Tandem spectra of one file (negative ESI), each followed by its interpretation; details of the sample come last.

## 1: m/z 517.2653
59.014 100 C2H3O2-
71.014 4
73.029 3
101.024 4
Composition C25H41O11-; not identified further. (p = 0.96). Energy setting: 27.5.

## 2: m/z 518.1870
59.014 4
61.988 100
Unassigned. Energy setting: 27.5.

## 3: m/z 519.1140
57.034 11 C3H5O-
59.014 32 C2H3O2-
71.014 24 C3H3O2-
85.029 100 C4H5O2-
87.009 18 C3H3O3-
89.024 18 C3H5O3-
93.035 10 C6H5O-
99.009 12 C4H3O3-
101.024 8 C4H5O3-
119.050 9 C8H7O-
129.020 9 C5H5O4-
143.050 9 C10H7O-
147.030 9 C5H7O5-
191.020 51 C6H7O7-
191.056 6 C7H11O6-
209.030 68 C6H9O8-
265.087 12 C17H13O3-
327.087 59 C18H15O6- loss of C6H8O7
Composition C24H23O13-; not identified further. Likely class: Organooxygen compounds. (p = 1.00). Energy setting: 27.5.

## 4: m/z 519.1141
55.019 3
57.034 13 C3H5O-
59.014 19 C2H3O2-
71.014 10 C3H3O2-
85.029 100 C4H5O2-
87.009 6 C3H3O3-
89.024 9 C3H5O3-
93.035 3
99.009 5 C4H3O3-
101.024 3
119.050 5 C8H7O-
129.019 8 C5H5O4-
147.030 17 C5H7O5-
163.040 4
191.020 45 C6H7O7-
191.055 4
209.030 35 C6H9O8-
327.087 20 C18H15O6- loss of C6H8O7
Composition C24H23O13-; not identified further. Likely class: Organooxygen compounds. (p = 1.00). Energy setting: 27.5.

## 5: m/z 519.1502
59.014 13 C2H3O2-
91.055 6 C7H7-
109.029 20 C6H5O2-
121.030 11 C7H5O2-
123.045 3
134.037 5
135.045 62 C8H7O2-
147.045 5 C9H7O2-
149.060 15 C9H9O2-
271.097 100 C16H15O4-
272.100 4
475.154 4
Ion C25H27O12-, likely [M-H]- of C25H28O12; structure open. Likely class: Isoflavonoids. (p = 0.98). Energy setting: 27.5.

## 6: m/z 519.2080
59.014 30 C2H3O2-
71.014 14 C3H3O2-
73.029 7 C3H5O2-
85.030 2 C4H5O2-
89.024 21 C3H5O3-
99.009 17 C4H3O3-
101.024 8 C4H5O3-
113.025 3 C5H5O3-
119.035 1 C4H7O4-
125.024 1
131.035 3 C5H7O4-
149.045 3 C5H9O5-
161.045 1
163.113 3 C11H15O-
191.056 5 C7H11O6-
207.102 2 C12H15O3-
387.165 1
519.208 100 C23H35O13- precursor
Composition C23H35O13-; not identified further. Likely class: Fatty Acyls. (p = 1.00). Energy setting: 27.5.

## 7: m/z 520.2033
59.014 20 C2H3O2-
61.988 100
71.014 6 C3H3O2-
73.029 7 C3H5O2-
101.024 8 C4H5O3-
113.024 4
Level 4: C22H34NO13-. Energy setting: 27.5.

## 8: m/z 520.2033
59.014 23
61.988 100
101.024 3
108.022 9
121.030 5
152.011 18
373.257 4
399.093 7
No annotation. Energy setting: 27.5.

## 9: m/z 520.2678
78.959 45 O3P-
96.970 6 H2O4P-
152.996 100 C3H6O5P-
171.006 4
433.236 29 C21H38O7P- loss of C3H5NO2
520.268 8 C24H43NO9P- precursor
Ion C24H43NO9P-, likely [M-H]- of C24H44NO9P; structure open. Likely class: Glycerophospholipids. (p = 1.00). Energy setting: 27.5.

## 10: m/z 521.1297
59.014 43 C2H3O2-
71.014 25 C3H3O2-
85.030 6 C4H5O2-
89.024 32 C3H5O3-
101.024 12 C4H5O3-
113.025 13 C5H5O3-
119.035 14 C4H7O4-
179.056 7 C6H11O6-
240.042 9
255.030 34
283.025 96
284.032 66 C15H8O6-•
285.038 6
298.049 23 C16H10O6-•
299.056 76 C16H11O6-
341.138 11
461.108 100 C22H21O11- loss of C2H4O2
462.113 6
[M+CH3COO]- of C22H22O11: Tectoridin, COc1c(OC2OC(CO)C(O)C(O)C2O)cc2occ(-c3ccc(O)cc3)c(=O)c2c1O, or an isomer much like it. (p = 0.93). Energy setting: 27.5.
Chance of each structure for C22H22O11 [M+CH3COO]-: 0.46 Tectoridin, COc1c(OC2OC(CO)C(O)C(O)C2O)cc2occ(-c3ccc(O)cc3)c(=O)c2c1O; 0.54 something else

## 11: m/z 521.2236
59.014 100 C2H3O2-
61.988 9
71.014 52 C3H3O2-
73.029 8 C3H5O2-
85.029 9 C4H5O2-
89.024 54 C3H5O3-
101.024 17 C4H5O3-
113.025 11 C5H5O3-
125.024 13 C6H5O3-
131.035 19 C5H7O4-
147.045 34 C9H7O2-
149.046 27 C5H9O5-
167.108 64 C10H15O2-
191.036 8 C10H7O4-
191.054 8
293.088 45 C11H17O9-
461.312 7
477.211 9
Composition C23H37O13-; not identified further. (p = 0.99). Energy setting: 27.5.
Chance of each structure for C21H34O11 [M+CH3COO]-: 0.11 CC(C)=CCCC(C)=CC(=O)OC1OC(COC2OCC(O)C(O)C2O)C(O)C(O)C1O; 0.89 something else

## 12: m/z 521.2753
59.014 7 C2H3O2-
87.009 4 C3H3O3-
147.045 3
317.212 100 C20H29O3-
318.215 6
Ion C28H41O9-, likely [M-H]- of C28H42O9; structure open. Likely class: Prenol lipids. (p = 0.98). Energy setting: 27.5.

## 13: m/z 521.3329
55.019 3 C3H3O-
57.034 4 C3H5O-
59.014 15 C2H3O2-
71.014 21 C3H3O2-
73.029 9 C3H5O2-
83.014 6 C4H3O2-
85.029 14 C4H5O2-
93.071 4 C7H9-
99.009 4 C4H3O3-
101.024 20 C4H5O3-
111.009 3 C5H3O3-
113.024 9 C5H5O3-
161.045 4 C6H9O5-
229.181 8 C13H25O3-
359.280 8 C20H39O5- loss of C6H10O5
373.258 4
391.234 9 C19H35O8- loss of C7H14O2
521.333 100 C26H49O10- precursor
Ion C26H49O10-, likely [M-H]- of C26H50O10; structure open. (p = 0.95). Energy setting: 27.5.

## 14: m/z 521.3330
57.035 4 C3H5O-
59.014 14 C2H3O2-
71.014 23 C3H3O2-
73.029 9 C3H5O2-
83.014 6 C4H3O2-
85.030 15 C4H5O2-
99.009 4 C4H3O3-
101.024 19 C4H5O3-
111.009 4 C5H3O3-
113.024 9 C5H5O3-
161.046 4 C6H9O5-
229.181 8 C13H25O3-
297.149 4
341.176 4
359.280 9 C20H39O5- loss of C6H10O5
373.259 4 C20H37O6- loss of C6H12O4
391.233 9 C19H35O8- loss of C7H14O2
521.333 100 C26H49O10- precursor
Ion C26H49O10-, likely [M-H]- of C26H50O10; structure open. (p = 0.94). Energy setting: 27.5.

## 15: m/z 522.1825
59.014 15 C2H3O2-
61.988 6
71.014 17 C3H3O2-
73.029 6 C3H5O2-
85.030 9 C4H5O2-
87.009 5 C3H3O3-
89.024 5 C3H5O3-
99.009 8 C4H3O3-
101.024 12 C4H5O3-
113.024 9 C5H5O3-
123.033 5
138.056 100 C7H8NO2-
140.072 15 C7H10NO2-
161.045 5 C6H9O5-
228.066 5 C13H10NO3-
300.108 23 C13H18NO7-
462.161 70 C19H28NO12- loss of C2H4O2
522.190 5 C21H32NO14- precursor
Composition C21H32NO14-; not identified further. (p = 0.99). Energy setting: 27.5.

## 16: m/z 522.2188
59.014 14 C2H3O2-
61.988 100
71.014 3
73.029 6 C3H5O2-
101.024 5 C4H5O3-
Level 4: C22H36NO13-. Energy setting: 27.5.

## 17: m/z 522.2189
59.014 35 C2H3O2-
61.988 100
71.014 4
415.233 5 C21H35O8- loss of CHNO5
The ion is best explained as C22H36NO13-. Energy setting: 27.5.

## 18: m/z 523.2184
59.014 37 C2H3O2-
61.988 57
71.014 30 C3H3O2-
73.029 9 C3H5O2-
85.030 13 C4H5O2-
87.009 7 C3H3O3-
89.024 21 C3H5O3-
101.024 18 C4H5O3-
111.009 8 C5H3O3-
113.024 10 C5H5O3-
121.029 8 C7H5O2-
122.037 8 C7H6O2-•
149.046 7 C5H9O5-
165.056 16 C9H9O3-
349.092 8 C17H17O8- loss of C9H18O3
361.165 62 C20H25O6- loss of C6H10O5
463.218 40
523.219 100 C26H35O11- precursor
Composition C26H35O11-; not identified further. (p = 1.00). Energy setting: 27.5.

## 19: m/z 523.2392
59.014 21 C2H3O2-
61.988 58
71.014 35 C3H3O2-
73.030 16 C3H5O2-
85.029 19 C4H5O2-
87.009 9 C3H3O3-
89.024 11 C3H5O3-
101.024 20 C4H5O3-
111.009 12 C5H3O3-
113.024 14 C5H5O3-
145.030 8 C9H5O2-
161.045 13 C6H9O5-
191.020 8 C6H7O7-
284.032 7
331.176 10 C16H27O7- loss of C7H12O6
349.093 13
442.119 8
463.218 100 C21H35O11- loss of C2H4O2
Composition C23H39O13-; not identified further. (p = 1.00). Energy setting: 27.5.

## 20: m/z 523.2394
59.014 19 C2H3O2-
61.988 54
71.014 34 C3H3O2-
73.029 14 C3H5O2-
85.029 15 C4H5O2-
87.009 10 C3H3O3-
89.024 10 C3H5O3-
99.008 7 C4H3O3-
101.024 22 C4H5O3-
111.009 14 C5H3O3-
113.024 15 C5H5O3-
161.046 12 C6H9O5-
163.040 5 C9H7O3-
191.020 6 C6H7O7-
331.176 9 C16H27O7- loss of C7H12O6
349.092 9
463.218 100 C21H35O11- loss of C2H4O2
464.222 6
Composition C23H39O13-; not identified further. (p = 1.00). Energy setting: 27.5.

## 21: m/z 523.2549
59.014 100 C2H3O2-
71.014 24 C3H3O2-
73.029 20 C3H5O2-
83.014 6 C4H3O2-
85.029 6 C4H5O2-
89.024 7 C3H5O3-
97.029 6 C5H5O2-
101.024 21 C4H5O3-
113.024 11 C5H5O3-
119.035 3
161.046 6 C6H9O5-
257.190 4
275.202 6 C18H27O2-
301.181 12 C19H25O3-
319.191 5 C19H27O4-
463.233 6 C25H35O8- loss of C2H4O2
481.245 7 C25H37O9- loss of C2H2O
523.253 5 C27H39O10- precursor
Ion formula probably C27H39O10-. (p = 0.51). Energy setting: 27.5.

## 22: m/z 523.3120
55.019 4
57.034 4 C3H5O-
59.014 10 C2H3O2-
61.988 59
71.014 10 C3H3O2-
85.029 6 C4H5O2-
89.024 7 C3H5O3-
101.024 7 C4H5O3-
111.009 7 C5H3O3-
147.030 4
163.040 4
191.020 4
349.093 5
357.264 4
375.275 100 C20H39O6- loss of C5H8O5
376.278 6
463.218 17
523.310 51 C25H47O11- precursor
Composition C25H47O11-; not identified further. (p = 0.98). Energy setting: 27.5.

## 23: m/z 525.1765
110.001 9
140.011 6 C6H4O4-•
155.035 17 C7H7O4-
165.991 29
181.014 26 C8H5O5-
200.048 16 C12H8O3-•
213.056 8 C13H9O3-
271.024 7
299.020 16
314.043 25 C16H10O7-•
324.026 9
325.144 18 C20H21O4-
339.050 7 C18H11O7- loss of C10H18O3
343.155 31 C20H23O5- loss of C8H6O5
367.045 8 C19H11O8- loss of C9H18O2
369.134 14 C21H21O6- loss of C7H8O4
507.165 8 C28H27O9- loss of H2O
525.176 100 C28H29O10- precursor
Level 4: C28H29O10-. Energy setting: 27.5.

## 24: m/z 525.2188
59.014 14 C2H3O2-
61.988 3
71.014 3
75.009 39 C2H3O3-
85.029 4 C4H5O2-
129.020 9 C5H5O4-
165.040 100 C5H9O6-
525.219 4 C22H37O14- precursor
Ion formula probably C22H37O14-. (p = 0.79). Energy setting: 27.5.
Chance of each structure for C22H38O14 [M-H]-: 0.35 CCC1C(COCC(=O)O)OC(COCC2C(COCC(=O)O)OC(COC)C(O)C2O)C(O)C1O; 0.65 something else

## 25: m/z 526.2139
59.014 6 C2H3O2-
61.988 100
71.014 4
87.045 4
165.128 4
183.139 37 C11H19O2-
353.232 6
463.218 52
464.223 4
Composition C21H36NO14-; not identified further. (p = 0.93). Energy setting: 27.5.

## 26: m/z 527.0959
59.014 4
61.988 12
243.030 4
255.029 4
271.025 10
298.012 3
299.019 13
313.035 7 C16H9O7-
314.043 60 C16H10O7-•
329.066 100
330.069 5
491.118 8
Composition C23H24ClO12-; not identified further. (p = 0.98). Energy setting: 27.5.

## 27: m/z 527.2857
59.014 12 C2H3O2-
71.014 18 C3H3O2-
72.993 5 C2HO3-
75.009 15 C2H3O3-
85.029 21 C4H5O2-
87.009 7 C3H3O3-
89.024 5 C3H5O3-
95.014 6 C5H3O2-
99.009 9 C4H3O3-
103.004 3 C3H3O4-
113.024 27 C5H5O3-
175.025 3 C6H7O6-
249.061 6 C9H13O8-
267.072 7 C9H15O9-
277.217 48 C18H29O2-
278.220 3
509.275 3 C27H41O9- loss of H2O
527.286 100 C27H43O10- precursor
Ion C27H43O10-, likely [M-H]- of C27H44O10; structure open. (p = 0.99). Energy setting: 27.5.
Chance of each structure for C27H44O10 [M-H]-: 0.15 CCC=CCC=CCC=CCCCCCCCC(=O)OCC(O)COC1OC(C(=O)O)C(O)C(O)C1O (in silico); 0.03 CCC=CCC=CCC=CCCCCCCCC(=O)OCC(CO)OC1OC(C(=O)O)C(O)C(O)C1O (in silico); 0.82 something else

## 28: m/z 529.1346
59.014 6 C2H3O2-
93.034 4
117.035 26 C8H5O-
119.050 10 C8H7O-
131.050 5 C9H7O-
133.066 29 C9H9O-
145.029 100 C9H5O2-
146.033 3
163.040 8 C9H7O3-
177.056 16 C10H9O3-
203.035 29 C11H7O4-
307.082 19 C15H15O7-
314.043 8
329.066 14 C17H13O7-
441.154 7
485.144 10
511.123 12
529.133 23 C26H25O12- precursor
Ion C26H25O12-, likely [M-H]- of C26H26O12; structure open. (p = 0.96). Energy setting: 27.5.

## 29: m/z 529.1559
67.019 4
71.014 3
93.035 23 C6H5O-
111.045 4
134.037 12 C8H6O2-•
137.024 6 C7H5O3-
149.061 4 C9H9O2-
155.034 4 C7H7O4-
173.045 100 C7H9O5-
178.027 7
193.050 26 C10H9O4-
355.103 7 C16H19O9- loss of C7H10O5
529.156 10 C23H29O14- precursor
Ion C23H29O14-, likely [M-H]- of C23H30O14; structure open. (p = 1.00). Energy setting: 27.5.
Chance of each structure for C23H30O14 [M-H]-: 0.13 COc1cc(C=CC(=O)OC2C(O)CC(O)(C(=O)O)CC2O)ccc1OC1OC(CO)C(O)C(O)C1O (in silico); 0.07 COc1cc(C=CC(=O)OC2CC(O)(C(=O)O)CC(O)C2O)ccc1OC1OC(CO)C(O)C(O)C1O; 0.80 something else
